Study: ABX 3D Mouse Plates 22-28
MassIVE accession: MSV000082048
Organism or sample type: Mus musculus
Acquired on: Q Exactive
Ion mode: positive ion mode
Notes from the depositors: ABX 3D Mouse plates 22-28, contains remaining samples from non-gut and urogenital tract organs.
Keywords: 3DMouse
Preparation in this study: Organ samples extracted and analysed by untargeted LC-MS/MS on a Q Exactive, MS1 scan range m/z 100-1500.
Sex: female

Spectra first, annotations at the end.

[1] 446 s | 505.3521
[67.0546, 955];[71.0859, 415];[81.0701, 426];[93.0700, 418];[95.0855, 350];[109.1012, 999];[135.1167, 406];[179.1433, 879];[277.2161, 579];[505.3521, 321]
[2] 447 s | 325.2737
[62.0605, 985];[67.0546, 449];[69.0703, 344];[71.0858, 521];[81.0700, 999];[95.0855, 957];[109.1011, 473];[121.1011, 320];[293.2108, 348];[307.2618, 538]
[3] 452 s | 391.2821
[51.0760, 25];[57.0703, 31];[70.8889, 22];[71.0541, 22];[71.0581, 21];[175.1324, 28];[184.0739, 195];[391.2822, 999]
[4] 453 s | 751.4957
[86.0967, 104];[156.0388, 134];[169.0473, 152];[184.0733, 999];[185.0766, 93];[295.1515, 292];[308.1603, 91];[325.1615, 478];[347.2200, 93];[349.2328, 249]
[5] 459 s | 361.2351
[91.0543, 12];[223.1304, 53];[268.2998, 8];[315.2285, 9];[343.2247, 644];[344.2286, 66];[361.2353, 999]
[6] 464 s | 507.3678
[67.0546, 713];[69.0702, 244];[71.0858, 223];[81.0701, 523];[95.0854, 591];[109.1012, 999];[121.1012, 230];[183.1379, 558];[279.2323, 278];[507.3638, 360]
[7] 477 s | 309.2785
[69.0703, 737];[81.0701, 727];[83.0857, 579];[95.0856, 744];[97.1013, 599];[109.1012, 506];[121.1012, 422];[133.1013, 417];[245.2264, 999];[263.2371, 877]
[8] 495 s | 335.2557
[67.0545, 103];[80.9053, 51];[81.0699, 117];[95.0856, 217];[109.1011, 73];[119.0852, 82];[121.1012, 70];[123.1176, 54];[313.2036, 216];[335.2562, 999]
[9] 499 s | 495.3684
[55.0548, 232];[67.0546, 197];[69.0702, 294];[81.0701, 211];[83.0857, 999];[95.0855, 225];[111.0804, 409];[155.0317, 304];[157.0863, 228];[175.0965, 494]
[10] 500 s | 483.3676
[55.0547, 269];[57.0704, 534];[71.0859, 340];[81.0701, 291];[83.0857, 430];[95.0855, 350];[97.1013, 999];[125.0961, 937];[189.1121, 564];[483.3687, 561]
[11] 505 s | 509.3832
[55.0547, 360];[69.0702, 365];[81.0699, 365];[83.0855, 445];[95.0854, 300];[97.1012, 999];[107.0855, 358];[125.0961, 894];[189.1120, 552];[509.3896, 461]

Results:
1 (505.3521): Best formula C30H48O6 as [M+H]+; not identified further.
Peak formulas, by exact mass: 505.3521: precursor; 277.2161: C18H29O2+; 179.1433: C12H19O+; 135.1167: C10H15+; 109.1012: C8H13+; 95.0855: C7H11+; 93.0700: C7H9+; 81.0701: C6H9+; 71.0859: C5H11+; 67.0546: C5H7+
2 (325.2737): Ion formula C20H37O3+; adduct and structure open.
Peak formulas, by exact mass: 121.1011: C9H13+; 109.1011: C8H13+; 95.0855: C7H11+; 81.0700: C6H9+; 71.0858: C5H11+; 69.0703: C5H9+; 67.0546: C5H7+
3 (391.2821): No confident match or formula.
4 (751.4957): Not annotated.
5 (361.2351): Ion C20H34NaO4+, likely [M+Na]+ of C20H34O4; structure open.
Peak formulas, by exact mass: 361.2353: precursor; 343.2247: C20H32NaO3+ (loss of H2O); 223.1304: C11H20NaO3+
6 (507.3678): Ion formula C30H51O6+; adduct and structure open.
Peak formulas, by exact mass: 507.3638: precursor; 279.2323: C18H31O2+; 183.1379: C11H19O2+; 121.1012: C9H13+; 109.1012: C8H13+; 95.0854: C7H11+; 81.0701: C6H9+; 71.0858: C5H11+; 69.0702: C5H9+; 67.0546: C5H7+
7 (309.2785): Ion C20H37O2+, likely [M+H]+ of C20H36O2; structure open.
Peak formulas, by exact mass: 263.2371: C18H31O+ (loss of C2H6O); 245.2264: C18H29+ (loss of C2H8O2); 133.1013: C10H13+; 121.1012: C9H13+; 109.1012: C8H13+; 97.1013: C7H13+; 95.0856: C7H11+; 83.0857: C6H11+; 81.0701: C6H9+; 69.0703: C5H9+
8 (335.2557): Ion formula C19H36NaO3+; adduct and structure open. This ion alone may not settle the call.
Peak formulas, by exact mass: 335.2562: precursor; 123.1176: C9H15+; 121.1012: C9H13+; 119.0852: C9H11+; 109.1011: C8H13+; 95.0856: C7H11+; 81.0699: C6H9+; 67.0545: C5H7+
9 (495.3684): Formula only (level 4): C29H50O6, [M+H]+.
Peak formulas, by exact mass: 175.0965: C8H15O4+; 157.0863: C8H13O3+; 111.0804: C7H11O+; 95.0855: C7H11+; 83.0857: C6H11+; 81.0701: C6H9+; 69.0702: C5H9+; 67.0546: C5H7+; 55.0548: C4H7+
10 (483.3676): Best ion formula, uncertain: C28H51O6+. This ion alone may not settle the call.
Peak formulas, by exact mass: 483.3687: precursor; 189.1121: C9H17O4+; 125.0961: C8H13O+; 97.1013: C7H13+; 95.0855: C7H11+; 83.0857: C6H11+; 81.0701: C6H9+; 71.0859: C5H11+; 57.0704: C4H9+; 55.0547: C4H7+
11 (509.3832): Best ion formula, uncertain: C30H53O6+.
Peak formulas, by exact mass: 509.3896: precursor; 189.1120: C9H17O4+; 125.0961: C8H13O+; 107.0855: C8H11+; 97.1012: C7H13+; 95.0854: C7H11+; 83.0855: C6H11+; 81.0699: C6H9+; 69.0702: C5H9+; 55.0547: C4H7+
